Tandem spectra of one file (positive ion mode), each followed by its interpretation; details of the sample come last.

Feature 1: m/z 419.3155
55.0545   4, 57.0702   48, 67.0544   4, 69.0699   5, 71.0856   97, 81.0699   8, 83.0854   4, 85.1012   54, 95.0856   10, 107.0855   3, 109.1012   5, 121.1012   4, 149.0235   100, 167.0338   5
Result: Formula only (level 4): C26H42O4, [M+H]+. It comes off at 9.8 min.
Fragment ions: 167.0338 = C8H7O4+; 149.0235 = C8H5O3+; 121.1012 = C9H13+; 109.1012 = C8H13+; 95.0856 = C7H11+; 85.1012 = C6H13+; 81.0699 = C6H9+; 71.0856 = C5H11+; 69.0699 = C5H9+; 67.0544 = C5H7+; 57.0702 = C4H9+

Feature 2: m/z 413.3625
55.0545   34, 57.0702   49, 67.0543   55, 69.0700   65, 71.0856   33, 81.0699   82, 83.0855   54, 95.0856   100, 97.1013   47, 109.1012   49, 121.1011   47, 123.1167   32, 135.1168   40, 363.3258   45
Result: C25H49O4+; most likely C25H48O4 as [M+H]+. No structure assigned. Class: Fatty Acyls. It comes off at 9.8 min.
Fragment ions: 363.3258 = C24H43O2+ (CH6O2 lost); 135.1168 = C10H15+; 123.1167 = C9H15+; 121.1011 = C9H13+; 109.1012 = C8H13+; 97.1013 = C7H13+; 95.0856 = C7H11+; 83.0855 = C6H11+; 81.0699 = C6H9+; 71.0856 = C5H11+; 69.0700 = C5H9+; 67.0543 = C5H7+; 57.0702 = C4H9+; 55.0545 = C4H7+
Candidates for C25H48O4 [M+H]+, with the chance of each: Pentacosanedioic acid, O=C(O)CCCCCCCCCCCCCCCCCCCCCCCC(=O)O, p=44%; 2,2,4-tri(propan-2-yl)hexadecanedioic acid, CC(C)C(CCCCCCCCCCCC(=O)O)CC(C(=O)O)(C(C)C)C(C)C, p=3%; not listed, p=53%

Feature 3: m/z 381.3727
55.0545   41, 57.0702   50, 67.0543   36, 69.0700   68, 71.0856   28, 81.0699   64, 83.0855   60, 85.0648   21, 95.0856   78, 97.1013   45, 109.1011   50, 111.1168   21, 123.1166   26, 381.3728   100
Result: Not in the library, but it fragments like FA 22:1 offset by +42.0470 = +C3H6. Formula C25H48O2, [M+H]+. Reads as C3H6 more (longer chain). It comes off at 9.8 min.
Fragment ions: 381.3728 = C25H49O2+ precursor; 123.1166 = C9H15+; 111.1168 = C8H15+; 109.1011 = C8H13+; 97.1013 = C7H13+; 95.0856 = C7H11+; 85.0648 = C5H9O+; 83.0855 = C6H11+; 81.0699 = C6H9+; 71.0856 = C5H11+; 69.0700 = C5H9+; 67.0543 = C5H7+; 57.0702 = C4H9+; 55.0545 = C4H7+

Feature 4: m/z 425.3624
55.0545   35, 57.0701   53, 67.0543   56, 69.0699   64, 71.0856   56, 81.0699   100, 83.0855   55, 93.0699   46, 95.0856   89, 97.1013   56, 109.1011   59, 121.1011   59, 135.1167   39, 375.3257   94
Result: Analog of MG 24:1; mass difference -16.0313, -CH4. Ion C26H49O4+, neutral C26H48O4. The scaffold is a hypothesis. It comes off at 9.8 min.
Fragment ions: 135.1167 = C10H15+; 121.1011 = C9H13+; 109.1011 = C8H13+; 97.1013 = C7H13+; 95.0856 = C7H11+; 93.0699 = C7H9+; 83.0855 = C6H11+; 81.0699 = C6H9+; 71.0856 = C5H11+; 69.0699 = C5H9+; 67.0543 = C5H7+; 57.0701 = C4H9+; 55.0545 = C4H7+

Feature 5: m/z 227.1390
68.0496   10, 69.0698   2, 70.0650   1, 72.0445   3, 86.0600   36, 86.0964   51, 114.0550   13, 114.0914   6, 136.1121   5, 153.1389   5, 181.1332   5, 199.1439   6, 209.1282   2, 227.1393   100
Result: Level 2: cyclo(L-Leu-L-4-Hyp) | C11H18N2O3 | [M+H]+ | C1(=O)C(CC(C)C)NC(=O)C2CC(O)CN12 Regioisomers cannot be ruled out by MS2. (Organic acids and derivatives > Carboxylic acids and derivatives). It comes off at 9.8 min.
Fragment ions: 227.1393 = C11H19N2O3+ precursor; 199.1439 = C10H19N2O2+ (CO lost); 181.1332 = C10H17N2O+ (CH2O2 lost); 153.1389 = C9H17N2+ (C2H2O3 lost); 136.1121 = C9H14N+ (C2H5NO3 lost); 114.0914 = C6H12NO+; 114.0550 = C5H8NO2+; 86.0964 = C5H12N+; 86.0600 = C4H8NO+; 68.0496 = C4H6N+

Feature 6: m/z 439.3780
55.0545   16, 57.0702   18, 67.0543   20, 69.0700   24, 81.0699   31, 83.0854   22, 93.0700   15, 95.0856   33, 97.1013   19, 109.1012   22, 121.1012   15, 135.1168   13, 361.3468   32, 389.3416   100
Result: Level 3: related to MG 24:1, with -H2 (-2.0157 Da). That gives C27H50O4 ([M+H]+). Treat the relationship as a lead only. It comes off at 9.8 min.
Fragment ions: 135.1168 = C10H15+; 121.1012 = C9H13+; 109.1012 = C8H13+; 97.1013 = C7H13+; 95.0856 = C7H11+; 93.0700 = C7H9+; 83.0854 = C6H11+; 81.0699 = C6H9+; 69.0700 = C5H9+; 67.0543 = C5H7+; 57.0702 = C4H9+; 55.0545 = C4H7+

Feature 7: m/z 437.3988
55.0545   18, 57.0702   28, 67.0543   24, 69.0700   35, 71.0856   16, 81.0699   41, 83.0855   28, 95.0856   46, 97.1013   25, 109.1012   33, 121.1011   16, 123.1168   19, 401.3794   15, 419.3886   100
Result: Composition C28H53O3+; not identified further. Class: Fatty Acyls. It comes off at 9.8 min.
Fragment ions: 419.3886 = C28H51O2+ (H2O lost); 401.3794 = C28H49O+ (2 H2O lost); 123.1168 = C9H15+; 121.1011 = C9H13+; 109.1012 = C8H13+; 97.1013 = C7H13+; 95.0856 = C7H11+; 83.0855 = C6H11+; 81.0699 = C6H9+; 71.0856 = C5H11+; 69.0700 = C5H9+; 67.0543 = C5H7+; 57.0702 = C4H9+; 55.0545 = C4H7+

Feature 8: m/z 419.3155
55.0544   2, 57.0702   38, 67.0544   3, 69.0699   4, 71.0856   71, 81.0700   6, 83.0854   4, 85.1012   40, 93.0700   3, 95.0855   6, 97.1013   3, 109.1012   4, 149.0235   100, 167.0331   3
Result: Formula C26H42O4 ([M+H]+), rings plus double bonds: 6. No structure assigned. It comes off at 9.9 min.
Fragment ions: 149.0235 = C8H5O3+; 109.1012 = C8H13+; 95.0855 = C7H11+; 85.1012 = C6H13+; 81.0700 = C6H9+; 71.0856 = C5H11+; 57.0702 = C4H9+

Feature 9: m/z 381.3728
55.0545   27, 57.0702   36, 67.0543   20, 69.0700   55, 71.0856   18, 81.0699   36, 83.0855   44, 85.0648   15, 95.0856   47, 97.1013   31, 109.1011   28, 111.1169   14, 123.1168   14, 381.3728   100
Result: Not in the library, but it fragments like FA 22:1 offset by +42.0470 = +C3H6. Ion C25H49O2+, neutral C25H48O2. Probably C3H6 more (longer chain); the site is not known. It comes off at 9.9 min.
Fragment ions: 381.3728 = C25H49O2+ precursor; 123.1168 = C9H15+; 111.1169 = C8H15+; 109.1011 = C8H13+; 97.1013 = C7H13+; 95.0856 = C7H11+; 85.0648 = C5H9O+; 83.0855 = C6H11+; 81.0699 = C6H9+; 71.0856 = C5H11+; 69.0700 = C5H9+; 67.0543 = C5H7+; 57.0702 = C4H9+; 55.0545 = C4H7+

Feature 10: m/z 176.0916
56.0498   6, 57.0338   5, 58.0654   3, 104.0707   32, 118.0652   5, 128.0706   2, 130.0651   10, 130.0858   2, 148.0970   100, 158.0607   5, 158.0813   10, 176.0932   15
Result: C7H14NO4+; most likely C7H13NO4 as [M+H]+. No structure assigned. Class: Carboxylic acids and derivatives. It comes off at 9.9 min.
Fragment ions: 176.0932 = C7H14NO4+ precursor; 158.0813 = C7H12NO3+ (H2O lost); 148.0970 = C6H14NO3+ (CO lost); 104.0707 = C4H10NO2+ (C3H4O2 lost); 57.0338 = C3H5O+; 56.0498 = C3H6N+
Candidates for C7H13NO4 [M+H]+, with the chance of each: O=C1OCCC1NCC(O)CO (in silico), p=6%; O=C1OCCC1NC(CO)CO (in silico), p=5%; 5,5-bis(hydroxymethyl)-3-methylmorpholin-2-one, CC1NC(CO)(CO)COC1=O, p=4%; not listed, p=85%

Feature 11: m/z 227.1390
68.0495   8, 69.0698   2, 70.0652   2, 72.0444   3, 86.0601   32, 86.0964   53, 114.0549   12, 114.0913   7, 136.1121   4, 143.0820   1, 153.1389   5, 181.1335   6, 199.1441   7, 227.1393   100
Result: C11H18N2O3, seen as [M+H]+. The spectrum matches cyclo(L-Leu-L-4-Hyp), CC(C)CC1NC(=O)C2CC(O)CN2C1=O (MSI level 2). Isomers are not excluded. (Organic acids and derivatives > Carboxylic acids and derivatives). It comes off at 9.9 min.
Fragment ions: 227.1393 = C11H19N2O3+ precursor; 199.1441 = C10H19N2O2+ (CO lost); 181.1335 = C10H17N2O+ (CH2O2 lost); 153.1389 = C9H17N2+ (C2H2O3 lost); 143.0820 = C6H11N2O2+ (C5H8O lost); 136.1121 = C9H14N+ (C2H5NO3 lost); 114.0913 = C6H12NO+; 114.0549 = C5H8NO2+; 86.0964 = C5H12N+; 86.0601 = C4H8NO+; 68.0495 = C4H6N+

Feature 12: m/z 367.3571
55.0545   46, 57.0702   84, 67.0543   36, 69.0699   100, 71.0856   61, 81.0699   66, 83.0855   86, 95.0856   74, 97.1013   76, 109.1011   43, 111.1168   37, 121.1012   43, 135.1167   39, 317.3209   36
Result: Composition C24H47O2+; not identified further. Class: Fatty Acyls. It comes off at 9.9 min.
Fragment ions: 317.3209 = C23H41+ (CH6O2 lost); 135.1167 = C10H15+; 121.1012 = C9H13+; 111.1168 = C8H15+; 109.1011 = C8H13+; 97.1013 = C7H13+; 95.0856 = C7H11+; 83.0855 = C6H11+; 81.0699 = C6H9+; 71.0856 = C5H11+; 69.0699 = C5H9+; 67.0543 = C5H7+; 57.0702 = C4H9+; 55.0545 = C4H7+

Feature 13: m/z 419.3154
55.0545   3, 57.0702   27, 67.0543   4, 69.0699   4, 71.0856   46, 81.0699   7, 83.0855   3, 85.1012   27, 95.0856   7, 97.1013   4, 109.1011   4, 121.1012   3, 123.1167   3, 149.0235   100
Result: Level 4: C26H43O4+. It comes off at 10.0 min.
Fragment ions: 149.0235 = C8H5O3+; 109.1011 = C8H13+; 95.0856 = C7H11+; 85.1012 = C6H13+; 81.0699 = C6H9+; 71.0856 = C5H11+; 57.0702 = C4H9+

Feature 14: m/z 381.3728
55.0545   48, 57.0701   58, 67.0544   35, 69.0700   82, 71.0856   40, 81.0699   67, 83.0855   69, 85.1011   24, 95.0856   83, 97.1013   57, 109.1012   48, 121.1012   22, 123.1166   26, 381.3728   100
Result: Level 3: related to FA 22:1, with +C3H6 (+42.0470 Da). So [M+H]+ of C25H48O2. Reads as C3H6 more (longer chain). It comes off at 10.0 min.
Fragment ions: 381.3728 = C25H49O2+ precursor; 123.1166 = C9H15+; 121.1012 = C9H13+; 109.1012 = C8H13+; 97.1013 = C7H13+; 95.0856 = C7H11+; 85.1011 = C6H13+; 83.0855 = C6H11+; 81.0699 = C6H9+; 71.0856 = C5H11+; 69.0700 = C5H9+; 67.0544 = C5H7+; 57.0701 = C4H9+; 55.0545 = C4H7+

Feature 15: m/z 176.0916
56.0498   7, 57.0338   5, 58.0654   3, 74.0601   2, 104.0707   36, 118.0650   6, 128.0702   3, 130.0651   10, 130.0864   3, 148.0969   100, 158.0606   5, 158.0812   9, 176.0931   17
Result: C7H14NO4+; most likely C7H13NO4 as [M+H]+. No structure assigned. Class: Carboxylic acids and derivatives. It comes off at 10.0 min.
Fragment ions: 176.0931 = C7H14NO4+ precursor; 158.0812 = C7H12NO3+ (H2O lost); 148.0969 = C6H14NO3+ (CO lost); 104.0707 = C4H10NO2+ (C3H4O2 lost); 57.0338 = C3H5O+; 56.0498 = C3H6N+
Candidates for C7H13NO4 [M+H]+, with the chance of each: O=C1OCCC1NCC(O)CO (in silico), p=6%; O=C1OCCC1NC(CO)CO (in silico), p=5%; 5,5-bis(hydroxymethyl)-3-methylmorpholin-2-one, CC1NC(CO)(CO)COC1=O, p=4%; not listed, p=85%

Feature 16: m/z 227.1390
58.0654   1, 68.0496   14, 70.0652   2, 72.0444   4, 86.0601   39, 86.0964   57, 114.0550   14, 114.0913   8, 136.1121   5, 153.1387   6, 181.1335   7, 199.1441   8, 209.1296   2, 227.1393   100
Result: [M+H]+, C11H18N2O3, CC(C)CC1NC(=O)C2CC(O)CN2C1=O, cyclo(L-Leu-L-4-Hyp) [level 2] No standard was run, so an isomer is possible. (Organic acids and derivatives > Carboxylic acids and derivatives). It comes off at 10.0 min.
Fragment ions: 227.1393 = C11H19N2O3+ precursor; 199.1441 = C10H19N2O2+ (CO lost); 181.1335 = C10H17N2O+ (CH2O2 lost); 153.1387 = C9H17N2+ (C2H2O3 lost); 136.1121 = C9H14N+ (C2H5NO3 lost); 114.0913 = C6H12NO+; 114.0550 = C5H8NO2+; 86.0964 = C5H12N+; 86.0601 = C4H8NO+; 68.0496 = C4H6N+

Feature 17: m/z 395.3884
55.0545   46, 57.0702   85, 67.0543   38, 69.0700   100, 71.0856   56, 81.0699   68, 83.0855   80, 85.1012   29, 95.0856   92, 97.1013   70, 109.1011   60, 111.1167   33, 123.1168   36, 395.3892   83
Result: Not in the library, but it fragments like FA 22:1 offset by +56.0626 = +C4H8. That gives C26H50O2 ([M+H]+). Most simply C4H8 more (longer chain), position undetermined. It comes off at 10.0 min.
Fragment ions: 395.3892 = C26H51O2+ precursor; 123.1168 = C9H15+; 111.1167 = C8H15+; 109.1011 = C8H13+; 97.1013 = C7H13+; 95.0856 = C7H11+; 85.1012 = C6H13+; 83.0855 = C6H11+; 81.0699 = C6H9+; 71.0856 = C5H11+; 69.0700 = C5H9+; 67.0543 = C5H7+; 57.0702 = C4H9+; 55.0545 = C4H7+

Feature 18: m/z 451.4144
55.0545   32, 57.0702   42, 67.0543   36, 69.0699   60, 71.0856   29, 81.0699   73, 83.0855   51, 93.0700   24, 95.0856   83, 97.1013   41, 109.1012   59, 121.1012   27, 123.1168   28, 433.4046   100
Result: Composition C29H55O3+; not identified further. It comes off at 10.0 min.
Fragment ions: 433.4046 = C29H53O2+ (H2O lost); 123.1168 = C9H15+; 121.1012 = C9H13+; 109.1012 = C8H13+; 97.1013 = C7H13+; 95.0856 = C7H11+; 93.0700 = C7H9+; 83.0855 = C6H11+; 81.0699 = C6H9+; 71.0856 = C5H11+; 69.0699 = C5H9+; 67.0543 = C5H7+; 57.0702 = C4H9+; 55.0545 = C4H7+

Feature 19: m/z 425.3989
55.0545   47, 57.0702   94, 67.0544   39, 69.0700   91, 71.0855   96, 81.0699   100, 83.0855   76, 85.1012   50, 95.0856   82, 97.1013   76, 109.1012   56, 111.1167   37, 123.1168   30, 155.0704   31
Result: C27H53O3+; most likely C27H52O3 as [M+H]+. No structure assigned. It comes off at 10.0 min.
Fragment ions: 123.1168 = C9H15+; 111.1167 = C8H15+; 109.1012 = C8H13+; 97.1013 = C7H13+; 95.0856 = C7H11+; 85.1012 = C6H13+; 83.0855 = C6H11+; 81.0699 = C6H9+; 71.0855 = C5H11+; 69.0700 = C5H9+; 67.0544 = C5H7+; 57.0702 = C4H9+; 55.0545 = C4H7+

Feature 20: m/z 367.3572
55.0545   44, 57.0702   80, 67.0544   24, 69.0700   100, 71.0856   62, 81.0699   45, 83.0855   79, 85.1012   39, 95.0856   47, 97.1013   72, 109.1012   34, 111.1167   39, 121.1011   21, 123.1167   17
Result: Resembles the [M+H]+ spectrum of FA 22:1 (m/z 339.3258); the precursor differs by +C2H4. Formula C24H46O2, [M+H]+. Probably C2H4 more (chain two carbons longer, or two methyls); the site is not known. It comes off at 10.0 min.
Fragment ions: 123.1167 = C9H15+; 121.1011 = C9H13+; 111.1167 = C8H15+; 109.1012 = C8H13+; 97.1013 = C7H13+; 95.0856 = C7H11+; 85.1012 = C6H13+; 83.0855 = C6H11+; 81.0699 = C6H9+; 71.0856 = C5H11+; 69.0700 = C5H9+; 67.0544 = C5H7+; 57.0702 = C4H9+; 55.0545 = C4H7+

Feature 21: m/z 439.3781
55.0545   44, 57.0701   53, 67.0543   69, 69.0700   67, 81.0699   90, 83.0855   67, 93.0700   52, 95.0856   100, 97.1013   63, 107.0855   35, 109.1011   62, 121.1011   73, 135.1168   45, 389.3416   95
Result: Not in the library, but it fragments like MG 24:1 offset by -2.0157 = -H2. Formula C27H50O4, [M+H]+. Suggests two fewer hydrogens (one more ring or double bond). The scaffold is a hypothesis. It comes off at 10.1 min.
Fragment ions: 135.1168 = C10H15+; 121.1011 = C9H13+; 109.1011 = C8H13+; 107.0855 = C8H11+; 97.1013 = C7H13+; 95.0856 = C7H11+; 93.0700 = C7H9+; 83.0855 = C6H11+; 81.0699 = C6H9+; 69.0700 = C5H9+; 67.0543 = C5H7+; 57.0701 = C4H9+; 55.0545 = C4H7+

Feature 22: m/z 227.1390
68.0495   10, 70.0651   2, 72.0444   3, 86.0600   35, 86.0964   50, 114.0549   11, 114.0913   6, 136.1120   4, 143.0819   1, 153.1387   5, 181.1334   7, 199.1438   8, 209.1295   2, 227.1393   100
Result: [M+H]+, C11H18N2O3, CC(C)CC1NC(=O)C2CC(O)CN2C1=O, cyclo(L-Leu-L-4-Hyp) [level 2] Isomers are not excluded. (Organic acids and derivatives > Carboxylic acids and derivatives). It comes off at 10.1 min.
Fragment ions: 227.1393 = C11H19N2O3+ precursor; 199.1438 = C10H19N2O2+ (CO lost); 181.1334 = C10H17N2O+ (CH2O2 lost); 153.1387 = C9H17N2+ (C2H2O3 lost); 143.0819 = C6H11N2O2+ (C5H8O lost); 136.1120 = C9H14N+ (C2H5NO3 lost); 114.0913 = C6H12NO+; 114.0549 = C5H8NO2+; 86.0964 = C5H12N+; 86.0600 = C4H8NO+; 72.0444 = C3H6NO+; 68.0495 = C4H6N+

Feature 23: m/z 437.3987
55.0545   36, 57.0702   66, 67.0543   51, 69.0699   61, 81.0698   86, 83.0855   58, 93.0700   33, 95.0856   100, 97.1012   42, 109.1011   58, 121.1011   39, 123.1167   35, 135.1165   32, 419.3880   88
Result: Formula only (level 4): ion C28H53O3+; adduct uncertain. It comes off at 10.1 min.
Fragment ions: 419.3880 = C28H51O2+ (H2O lost); 135.1165 = C10H15+; 123.1167 = C9H15+; 121.1011 = C9H13+; 109.1011 = C8H13+; 97.1012 = C7H13+; 95.0856 = C7H11+; 93.0700 = C7H9+; 83.0855 = C6H11+; 81.0698 = C6H9+; 69.0699 = C5H9+; 67.0543 = C5H7+; 57.0702 = C4H9+; 55.0545 = C4H7+

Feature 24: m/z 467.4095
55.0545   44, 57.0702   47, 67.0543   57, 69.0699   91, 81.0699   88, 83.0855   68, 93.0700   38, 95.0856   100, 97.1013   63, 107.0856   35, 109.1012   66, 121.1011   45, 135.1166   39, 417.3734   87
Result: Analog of MG 24:1; mass difference +26.0157, +C2H2. That gives C29H54O4 ([M+H]+). The link is tentative. It comes off at 10.1 min.
Fragment ions: 135.1166 = C10H15+; 121.1011 = C9H13+; 109.1012 = C8H13+; 107.0856 = C8H11+; 97.1013 = C7H13+; 95.0856 = C7H11+; 93.0700 = C7H9+; 83.0855 = C6H11+; 81.0699 = C6H9+; 69.0699 = C5H9+; 67.0543 = C5H7+; 57.0702 = C4H9+; 55.0545 = C4H7+

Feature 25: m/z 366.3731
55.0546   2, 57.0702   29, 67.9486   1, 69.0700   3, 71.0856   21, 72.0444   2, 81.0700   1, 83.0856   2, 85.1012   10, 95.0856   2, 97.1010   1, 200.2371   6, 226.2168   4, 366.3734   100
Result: C24H48NO+; most likely C24H47NO as [M+H]+. No structure assigned. Class: Fatty Acyls. It comes off at 10.1 min.
Fragment ions: 366.3734 = C24H48NO+ precursor; 226.2168 = C14H28NO+; 200.2371 = C13H30N+; 95.0856 = C7H11+; 85.1012 = C6H13+; 83.0856 = C6H11+; 72.0444 = C3H6NO+; 71.0856 = C5H11+; 69.0700 = C5H9+; 57.0702 = C4H9+; 55.0546 = C4H7+

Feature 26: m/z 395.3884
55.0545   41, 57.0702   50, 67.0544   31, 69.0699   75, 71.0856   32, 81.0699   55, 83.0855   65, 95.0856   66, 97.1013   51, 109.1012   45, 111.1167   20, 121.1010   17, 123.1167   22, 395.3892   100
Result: Level 3: related to FA 22:1, with +C4H8 (+56.0626 Da). Ion C26H51O2+, neutral C26H50O2. Reads as C4H8 more (longer chain). It comes off at 10.1 min.
Fragment ions: 395.3892 = C26H51O2+ precursor; 123.1167 = C9H15+; 121.1010 = C9H13+; 111.1167 = C8H15+; 109.1012 = C8H13+; 97.1013 = C7H13+; 95.0856 = C7H11+; 83.0855 = C6H11+; 81.0699 = C6H9+; 71.0856 = C5H11+; 69.0699 = C5H9+; 67.0544 = C5H7+; 57.0702 = C4H9+; 55.0545 = C4H7+

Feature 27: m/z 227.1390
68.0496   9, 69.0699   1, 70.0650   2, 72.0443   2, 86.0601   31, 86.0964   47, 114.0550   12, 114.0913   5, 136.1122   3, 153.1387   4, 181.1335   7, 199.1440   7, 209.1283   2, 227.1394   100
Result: cyclo(L-Leu-L-4-Hyp), C11H18N2O3, [M+H]+, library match (level 2). SMILES CC(C)CC1NC(=O)C2CC(O)CN2C1=O Stereochemistry is not determined. Compound class: Organic acids and derivatives > Carboxylic acids and derivatives. It comes off at 10.2 min.
Fragment ions: 227.1394 = C11H19N2O3+ precursor; 199.1440 = C10H19N2O2+ (CO lost); 181.1335 = C10H17N2O+ (CH2O2 lost); 153.1387 = C9H17N2+ (C2H2O3 lost); 136.1122 = C9H14N+ (C2H5NO3 lost); 114.0913 = C6H12NO+; 114.0550 = C5H8NO2+; 86.0964 = C5H12N+; 86.0601 = C4H8NO+; 68.0496 = C4H6N+

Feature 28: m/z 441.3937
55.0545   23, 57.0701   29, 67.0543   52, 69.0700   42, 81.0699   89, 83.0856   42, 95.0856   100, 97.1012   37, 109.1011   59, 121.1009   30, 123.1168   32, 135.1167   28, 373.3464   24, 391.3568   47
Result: C27H53O4+; most likely C27H52O4 as [M+H]+. No structure assigned. Class: Fatty Acyls. It comes off at 10.2 min.
Fragment ions: 391.3568 = C26H47O2+ (CH6O2 lost); 373.3464 = C26H45O+ (CH8O3 lost); 135.1167 = C10H15+; 123.1168 = C9H15+; 121.1009 = C9H13+; 109.1011 = C8H13+; 97.1012 = C7H13+; 95.0856 = C7H11+; 83.0856 = C6H11+; 81.0699 = C6H9+; 69.0700 = C5H9+; 67.0543 = C5H7+; 57.0701 = C4H9+; 55.0545 = C4H7+

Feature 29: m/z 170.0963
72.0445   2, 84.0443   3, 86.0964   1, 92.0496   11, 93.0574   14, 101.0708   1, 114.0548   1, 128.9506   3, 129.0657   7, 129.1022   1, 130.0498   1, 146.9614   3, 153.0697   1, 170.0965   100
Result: Composition C12H12N+; not identified further. Class: Benzene and substituted derivatives. It comes off at 10.2 min.
Fragment ions: 170.0965 = C12H12N+ precursor; 153.0697 = C12H9+ (NH3 lost); 93.0574 = C6H7N+•; 92.0496 = C6H6N+ (C6H6 lost)

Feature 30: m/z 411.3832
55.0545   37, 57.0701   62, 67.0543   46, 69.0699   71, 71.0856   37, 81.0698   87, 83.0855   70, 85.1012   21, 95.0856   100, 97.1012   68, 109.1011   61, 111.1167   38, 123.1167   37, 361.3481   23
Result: Composition C26H51O3+; not identified further. It comes off at 10.2 min.
Fragment ions: 361.3481 = C25H45O+ (CH6O2 lost); 123.1167 = C9H15+; 111.1167 = C8H15+; 109.1011 = C8H13+; 97.1012 = C7H13+; 95.0856 = C7H11+; 85.1012 = C6H13+; 83.0855 = C6H11+; 81.0698 = C6H9+; 71.0856 = C5H11+; 69.0699 = C5H9+; 67.0543 = C5H7+; 57.0701 = C4H9+; 55.0545 = C4H7+

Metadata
Source given for the study: community of bacterial strains
Mass spectrometer: Q Exactive Plus
Preparation in this study: Strains grown in marine broth 14 days at 25 C, ethyl acetate extraction, C18 SPE cleanup, Hypersil GOLD C18 column, Q Exactive Plus, positive mode data-dependent MS/MS.
Method: Q Exactive Plus, C18, positive mode
Extract: ethyl acetate
Material: bacterial culture ethyl acetate extract
Setting: sponge inner cup
Medium: marine broth
Study: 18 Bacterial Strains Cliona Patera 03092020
